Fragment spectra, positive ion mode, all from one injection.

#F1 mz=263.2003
strong (>30%): 69.070 [C5H9+] 81.070 [C6H9+] 95.049 [C6H7O+] 95.086 [C7H11+] 107.086 [C8H11+] 109.065 [C7H9O+] 109.101 [C8H13+] 121.101 [C9H13+] 133.065 [C9H9O+] 177.164 [C13H21+ loss of C4H6O2]
Best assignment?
Composition C17H27O2+; not identified further. Observed at 4.2 min.

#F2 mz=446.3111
strong (>30%): 67.055 [C5H7+] 81.070 [C6H9+] 93.070 [C7H9+] 95.085 [C7H11+] 105.070 [C8H9+] 107.086 [C8H11+] 109.101 [C8H13+] 125.096 [C8H13O+] 147.117 [C11H15+] 229.143 [C12H21O4+]
Best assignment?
C23H44NO7+; most likely C23H40O7 as [M+NH4]+. No structure assigned. Observed at 4.7 min.

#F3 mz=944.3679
strong (>30%): 177.055 [C10H9O3+]
medium (5-30%): 131.049 [C9H7O+] 133.028 [C8H5O2+] 137.059 145.028 [C9H5O2+] 161.060 [C10H9O2+] 163.075 [C10H11O2+] 178.058 201.054 [C12H9O3+] 325.107 [C19H17O5+]
Annotation?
C50H58NO17+; most likely C50H54O17 as [M+NH4]+. No structure assigned. Observed at 4.6 min.

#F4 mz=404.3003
strong (>30%): 67.055 [C5H7+] 81.070 [C6H9+] 93.070 [C7H9+] 95.086 [C7H11+] 109.101 [C8H13+] 173.118 [C9H17O3+] 229.143 [C12H21O4+] 269.174 277.216 [C18H29O2+]
medium (5-30%): 107.086 [C8H11+]
Identity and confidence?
C21H42NO6+; most likely C21H38O6 as [M+NH4]+. No structure assigned. Observed at 4.6 min.

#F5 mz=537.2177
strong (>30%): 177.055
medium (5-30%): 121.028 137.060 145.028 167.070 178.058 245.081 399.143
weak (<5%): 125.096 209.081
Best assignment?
Unknown. Observed at 4.2 min.

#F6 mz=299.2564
strong (>30%): 67.055 [C5H7+] 71.086 [C5H11+] 81.070 [C6H9+] 93.070 [C7H9+] 95.086 [C7H11+] 109.101 [C8H13+] 127.112 [C8H15O+] 141.127 [C9H17O+] 149.133 [C11H17+] 167.143
What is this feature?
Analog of FA 18:2;O; mass difference +2.0157, +H2. That gives C18H34O3 ([M+H]+). Likely change: two more hydrogens (a reduced form). The link is tentative. Observed at 4.3 min.

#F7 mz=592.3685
strong (>30%): 97.101 [C7H13+] 125.096 [C8H13O+] 189.112 [C9H17O4+] 227.128 [C12H19O4+] 245.138 [C12H21O5+] 369.227 [C20H33O6+] 387.238 [C20H35O7+]
medium (5-30%): 107.086 [C8H11+] 171.102 [C9H15O3+] 415.233 [C21H35O8+]
What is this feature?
C29H54NO11+; most likely C29H50O11 as [M+NH4]+. No structure assigned. Observed at 4.8 min.

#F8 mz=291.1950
strong (>30%): 81.070 [C6H9+] 93.070 [C7H9+] 119.086 [C9H11+] 135.080 [C9H11O+] 145.101 [C11H13+] 147.080 [C10H11O+] 273.185 [C18H25O2+ loss of H2O] 291.195 [precursor]
medium (5-30%): 79.054 [C6H7+] 107.086 [C8H11+]
Identity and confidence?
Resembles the [M+H-2H2O]+ spectrum of FA 18:2;O3 (m/z 293.2111); the precursor differs by -H2. Ion formula C18H27O3+. The formula is firmer than the structure. Observed at 4.2 min.

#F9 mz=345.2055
strong (>30%): 203.107 [C13H15O2+]
medium (5-30%): 59.050 [C3H7O+] 171.080 [C12H11O+] 204.110 227.143 [C16H19O+] 285.184 [C19H25O2+ loss of C2H4O2] 345.206 [precursor]
weak (<5%): 81.070 [C6H9+] 95.086 [C7H11+] 107.085
Which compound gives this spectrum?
C21H29O4+; most likely C21H28O4 as [M+H]+. No structure assigned. Class: Prenol lipids. Observed at 4.7 min.
Structure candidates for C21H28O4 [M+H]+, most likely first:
  0.38 Methyl 15-hydroxy-7-oxodehydroabietate, COC(=O)C1(C)CCCC2(C)c3ccc(C(C)(C)O)cc3C(=O)CC12
  0.27 COC(=O)C1(C)CCCC2(C)c3cc(OC)c(C(C)=O)cc3CCC12
  0.05 COC(=O)C1(C)CCCC2(C)c3cc(O)c(C(C)C)cc3C(=O)CC12
  0.30 none of these

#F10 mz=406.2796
strong (>30%): 67.055 [C5H7+] 97.101 [C7H13+] 109.101 [C8H13+] 125.096 [C8H13O+] 173.117 [C9H17O3+] 217.144 [C11H21O4+] 229.143 [C12H21O4+] 371.243 [C20H35O6+ loss of H2O + NH3]
medium (5-30%): 155.107 [C9H15O2+] 372.247
What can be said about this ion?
C20H40NO7+; most likely C20H36O7 as [M+NH4]+. No structure assigned. Another ion of the same compound would help confirm this. Observed at 4.1 min.

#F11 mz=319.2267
strong (>30%): 109.101 [C8H13+] 123.117 [C9H15+] 255.210 [C19H27+ loss of CH2O2 + H2O] 273.221 [C19H29O+ loss of CH2O2] 301.215 [C20H29O2+ loss of H2O] 319.226 [precursor]
medium (5-30%): 95.086 [C7H11+] 147.117 [C11H15+] 151.112 [C10H15O+] 274.224
Best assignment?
Composition C20H31O3+; not identified further. Class: Prenol lipids. Observed at 4.4 min.

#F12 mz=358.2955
strong (>30%): 67.055 [C5H7+] 81.070 [C6H9+] 93.070 [C7H9+] 95.086 [C7H11+] 107.086 [C8H11+] 109.101 [C8H13+] 121.101 [C9H13+] 125.096 [C8H13O+] 277.215 [C18H29O2+ loss of C2H11NO2] 295.227 [C18H31O3+ loss of C2H9NO]
What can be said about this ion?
Composition C20H40NO4+; not identified further. Observed at 4.8 min.

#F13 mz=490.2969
strong (>30%): 109.101 [C8H13+] 121.028 [C7H5O2+] 125.096 [C8H13O+] 163.112 [C11H15O+] 167.070 [C9H11O3+] 227.128 [C12H19O4+] 229.144 [C12H21O4+] 265.143 [C15H21O4+] 283.153 [C15H23O5+] 455.264 [C24H39O8+ loss of H2O + NH3]
What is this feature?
C24H44NO9+; most likely C24H40O9 as [M+NH4]+. No structure assigned. Observed at 4.1 min.

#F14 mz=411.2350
strong (>30%): 411.235 [precursor]
medium (5-30%): 195.099 [C9H16NaO3+] 251.125 [C12H20NaO4+]
weak (<5%): 107.086 [C8H11+] 109.101 [C8H13+] 125.096 [C8H13O+] 183.100 [C8H16NaO3+] 217.144 [C11H21O4+] 239.125 [C11H20NaO4+] 369.196
Annotation?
C20H36NaO7+; most likely C20H36O7 as [M+Na]+. No structure assigned. Observed at 4.1 min.

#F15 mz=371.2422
strong (>30%): 67.055 [C5H7+] 97.101 [C7H13+] 109.101 [C8H13+] 125.096 [C8H13O+] 173.117 [C9H17O3+] 371.243 [precursor]
medium (5-30%): 55.055 [C4H7+] 107.086 [C8H11+] 199.133 [C11H19O3+] 229.143 [C12H21O4+]
What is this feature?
Composition C20H35O6+; not identified further. Observed at 4.1 min.

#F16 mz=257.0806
strong (>30%): 131.049 [C9H7O+] 153.018 [C7H5O4+] 257.081 [precursor]
weak (<5%): 103.054 [C8H7+] 132.052 151.039 [C8H7O3+] 154.022 171.029 173.060 [C11H9O2+ loss of C4H4O2] 215.070 [C13H11O3+ loss of C2H2O]
Identity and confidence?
[M+H]+, C15H12O4, O=C1CC(c2ccccc2)Oc2cc(O)cc(O)c21, Pinocembrin [level 2]. Observed at 4.4 min.

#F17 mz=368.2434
strong (>30%): 67.055 [C5H7+] 95.086 [C7H11+] 109.101 [C8H13+] 171.117 [C13H15+] 173.132 [C13H17+] 199.148 [C15H19+] 217.159 [C15H21O+] 259.205 [C18H27O+] 269.190 [C19H25O+ loss of CH9NO4] 287.200 [C19H27O2+ loss of CH7NO3]
Which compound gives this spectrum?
C20H34NO5+; most likely C20H30O5 as [M+NH4]+. No structure assigned. Observed at 4.5 min.

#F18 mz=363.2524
strong (>30%): 167.070 [C9H11O3+] 193.122 [C12H17O2+] 363.252 [precursor]
medium (5-30%): 81.070 [C6H9+] 93.070 [C7H9+] 95.086 [C7H11+] 107.086 [C8H11+] 109.101 [C8H13+] 121.065 [C8H9O+] 291.195 [C18H27O3+ loss of C4H8O]
What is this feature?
Composition C22H35O4+; not identified further. Observed at 4.3 min.

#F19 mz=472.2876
strong (>30%): 109.101 [C8H13+] 135.117 [C10H15+] 163.112 [C11H15O+] 227.128 [C12H19O4+] 229.144 [C12H21O4+] 283.154 [C15H23O5+] 437.254 [C24H37O7+ loss of H2O + NH3]
medium (5-30%): 67.055 [C5H7+] 95.086 [C7H11+] 173.117 [C9H17O3+]
Annotation?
C24H42NO8+; most likely C24H38O8 as [M+NH4]+. No structure assigned. Observed at 4.8 min.

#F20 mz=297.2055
strong (>30%): 81.070 [C6H9+] 93.070 [C7H9+] 95.085 [C7H11+] 107.086 [C8H11+] 109.065 [C7H9O+] 109.101 [C8H13+] 133.101 [C10H13+] 175.112 193.122 261.185 [C17H25O2+ loss of 2 H2O]
What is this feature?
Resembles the [M+H-H2O]+ spectrum of FA 18:2;O3 (m/z 311.2217); the precursor differs by -CH2. Ion formula C17H29O4+. Treat the relationship as a lead only. Observed at 4.1 min.

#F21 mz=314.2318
strong (>30%): 69.070 [C5H9+] 81.070 [C6H9+] 95.086 [C7H11+] 125.060 [C7H9O2+] 165.091 [C10H13O2+] 183.102 [C10H15O3+] 195.101 257.153 259.169 279.195 [C17H27O3+ loss of H2O + NH3]
What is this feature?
C17H32NO4+; most likely C17H28O4 as [M+NH4]+. No structure assigned. Observed at 4.5 min.

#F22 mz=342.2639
strong (>30%): 81.070 [C6H9+] 95.086 [C7H11+] 99.080 [C6H11O+] 125.096 [C8H13O+] 137.060 161.060 [C10H9O2+] 280.226 [C17H30NO2+ loss of C2H6O2] 324.253 [C19H34NO3+ loss of H2O]
medium (5-30%): 289.179 307.190
Best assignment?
Tentative composition C19H36NO4+. Observed at 4.3 min.

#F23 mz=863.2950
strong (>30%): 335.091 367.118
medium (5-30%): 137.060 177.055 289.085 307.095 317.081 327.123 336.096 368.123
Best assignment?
Unassigned. Observed at 4.2 min.

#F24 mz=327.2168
strong (>30%): 71.086 81.070 [C6H9+] 93.070 [C7H9+] 95.085 [C7H11+] 99.080 [C6H11O+] 107.086 [C8H11+] 119.086 [C9H11+] 275.200 291.195 [C18H27O3+ loss of 2 H2O] 309.205 [C18H29O4+ loss of H2O]
What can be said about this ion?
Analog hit: FA 18:2;O3 | [M+H-H2O]+ | delta +15.9949 | +O. That gives C18H31O5+. The link is tentative. Observed at 4.4 min.

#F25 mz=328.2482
strong (>30%): 67.055 [C5H7+] 79.054 [C6H7+] 81.070 [C6H9+] 93.070 [C7H9+] 95.086 [C7H11+] 109.101 [C8H13+] 121.028 [C7H5O2+] 121.101 [C9H13+] 275.200 [C18H27O2+ loss of 2 H2O + NH3] 293.210 [C18H29O3+ loss of H2O + NH3]
What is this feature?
C18H34NO4+; most likely C18H30O4 as [M+NH4]+. No structure assigned. Observed at 4.5 min.

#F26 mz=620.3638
strong (>30%): 97.101 [C7H13+] 125.096 [C8H13O+] 189.112 [C9H17O4+] 227.128 [C12H19O4+] 397.222 [C21H33O7+] 415.233 [C21H35O8+]
medium (5-30%): 153.091 [C9H13O2+] 171.102 [C9H15O3+] 228.131 245.138 [C12H21O5+]
Which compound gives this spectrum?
Tentative composition C30H54NO12+. Observed at 4.8 min.

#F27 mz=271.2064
strong (>30%): 81.070 [C6H9+] 95.086 [C7H11+] 99.081 [C6H11O+] 109.101 [C8H13+] 173.132 [C13H17+ loss of C6H10O] 185.132 [C14H17+ loss of C5H10O] 197.133 [C15H17+ loss of C4H10O] 199.148 [C15H19+ loss of C4H8O] 253.196 [C19H25+ loss of H2O] 271.206 [precursor]
What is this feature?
Composition C19H27O+; not identified further. Observed at 4.7 min.

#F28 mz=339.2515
strong (>30%): 339.251 [precursor]
medium (5-30%): 81.070 [C6H9+] 93.070 [C7H9+] 95.086 [C7H11+] 99.081 [C6H11O+] 107.085 [C8H11+] 109.101 [C8H13+] 121.101 [C9H13+]
weak (<5%): 71.086 [C5H11+] 259.205 [C18H27O+ loss of C2H8O3]
Identity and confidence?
Composition C20H35O4+; not identified further. Observed at 4.7 min.
Structure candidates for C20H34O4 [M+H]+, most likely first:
  0.14 aphidicolin, CC1(CO)C(O)CCC2(C)C1CCC1CC3CC12CCC3(O)CO
  0.86 none of these

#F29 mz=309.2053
strong (>30%): 71.086 99.080 [C6H11O+] 123.080 [C8H11O+] 273.185 [C18H25O2+ loss of 2 H2O] 291.195 [C18H27O3+ loss of H2O] 309.205 [precursor]
medium (5-30%): 81.070 [C6H9+] 93.070 [C7H9+] 95.086 [C7H11+] 193.122
Best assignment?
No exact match. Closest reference: FA 18:2;O3 ([M+H-2H2O]+ 293.2111), shifted by +15.9949 (+O). That gives C18H29O4+. Treat the relationship as a lead only. Observed at 4.9 min.

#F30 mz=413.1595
strong (>30%): 93.070 [C7H9+] 95.086 [C7H11+] 109.101 [C8H13+] 209.117 [C12H17O3+] 363.122 [C22H19O5+ loss of CH6O2] 395.148 [C23H23O6+ loss of H2O] 413.159 [precursor]
medium (5-30%): 107.085 [C8H11+] 121.101 [C9H13+] 396.152
Which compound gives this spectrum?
Formula only (level 4): ion C23H25O7+; adduct uncertain. Observed at 4.5 min.

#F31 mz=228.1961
strong (>30%): 67.055 [C5H7+] 81.070 [C6H9+] 83.086 [C6H11+] 95.049 [C6H7O+] 95.086 [C7H11+] 97.101 [C7H13+] 109.101 [C8H13+] 175.148 [C13H19+ loss of 2 H2O + NH3] 193.122 211.133
What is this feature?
Composition C13H26NO2+; not identified further. Class: Fatty Acyls. Observed at 4.1 min.

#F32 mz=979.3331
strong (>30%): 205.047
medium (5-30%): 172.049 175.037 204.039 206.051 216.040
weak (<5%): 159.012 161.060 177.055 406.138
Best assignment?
No annotation. Observed at 4.8 min.

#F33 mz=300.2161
strong (>30%): 67.055 [C5H7+] 69.070 [C5H9+] 81.070 [C6H9+] 93.070 [C7H9+] 95.085 [C7H11+] 107.086 [C8H11+] 109.101 [C8H13+] 121.101 [C9H13+] 125.096 [C8H13O+] 133.101 [C10H13+]
Identity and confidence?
C16H30NO4+; most likely C16H26O4 as [M+NH4]+. No structure assigned. Observed at 4.2 min.

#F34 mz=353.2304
strong (>30%): 353.230 [precursor]
medium (5-30%): 81.070 [C6H9+] 95.086 [C7H11+] 107.085 [C8H11+] 109.101 [C8H13+] 125.096 [C8H13O+] 167.106 [C10H15O2+] 189.112 [C9H17O4+] 273.184 [C18H25O2+ loss of C2H8O3] 291.195 [C18H27O3+ loss of C2H6O2]
Identity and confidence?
Tentative composition C20H33O5+. Observed at 4.3 min.

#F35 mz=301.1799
strong (>30%): 109.101 [C8H13+] 131.086 [C10H11+] 255.174 [C18H23O+ loss of CH2O2] 301.180 [precursor]
medium (5-30%): 81.070 [C6H9+] 95.086 [C7H11+] 132.089 133.101 [C10H13+] 143.086 [C11H11+] 256.178
What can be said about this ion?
Composition C19H25O3+; not identified further. Class: Prenol lipids. Observed at 4.7 min.

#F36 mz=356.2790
strong (>30%): 81.070 [C6H9+] 93.070 [C7H9+] 95.086 [C7H11+] 99.080 [C6H11O+] 107.086 [C8H11+] 109.101 [C8H13+] 119.085 [C9H11+] 125.096 [C8H13O+] 137.060 147.117 [C11H15+]
What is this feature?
Composition C20H38NO4+; not identified further. Observed at 4.3 min.

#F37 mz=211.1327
strong (>30%): 81.034 [C5H5O+] 83.049 [C5H7O+] 83.086 [C6H11+] 95.049 [C6H7O+] 193.122 [C12H17O2+ loss of H2O]
medium (5-30%): 81.070 [C6H9+] 91.054 [C7H7+] 157.101 [C12H13+ loss of 3 H2O] 175.112 [C12H15O+ loss of 2 H2O] 211.133 [precursor]
Which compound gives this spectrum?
Composition C12H19O3+; not identified further. Observed at 4.0 min.

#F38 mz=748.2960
strong (>30%): 177.055 [C10H9O3+]
medium (5-30%): 131.049 [C9H7O+] 145.028 [C9H5O2+] 161.060 [C10H9O2+] 163.075 [C10H11O2+] 178.058
weak (<5%): 117.034 133.065 137.060 437.194 [C26H29O6+]
What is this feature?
C40H46NO13+; most likely C40H42O13 as [M+NH4]+. No structure assigned. Observed at 4.8 min.
Structure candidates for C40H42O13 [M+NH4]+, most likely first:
  0.49 Erythro-carolignan E, COc1cc(C=CC(=O)OCCCc2ccc(OC(COC(=O)C=Cc3ccc(O)c(OC)c3)C(O)c3ccc(O)c(OC)c3)c(OC)c2)ccc1O
  0.04 COc1ccc(C(O)C(COC(=O)C=Cc2ccc(O)c(OC)c2)Oc2ccc(CCCOC(=O)C=Cc3ccc(O)c(OC)c3)cc2OC)cc1O
  0.47 none of these

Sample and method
Species: Mus musculus
Instrument: Q Exactive
Preparation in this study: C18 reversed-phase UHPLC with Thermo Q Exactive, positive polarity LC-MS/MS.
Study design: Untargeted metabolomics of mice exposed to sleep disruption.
Treatment: sleep disruption (group not specified)
Method: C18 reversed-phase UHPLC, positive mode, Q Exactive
Strain: C57BL/6N
Project: ONR MouseStudy
Accession: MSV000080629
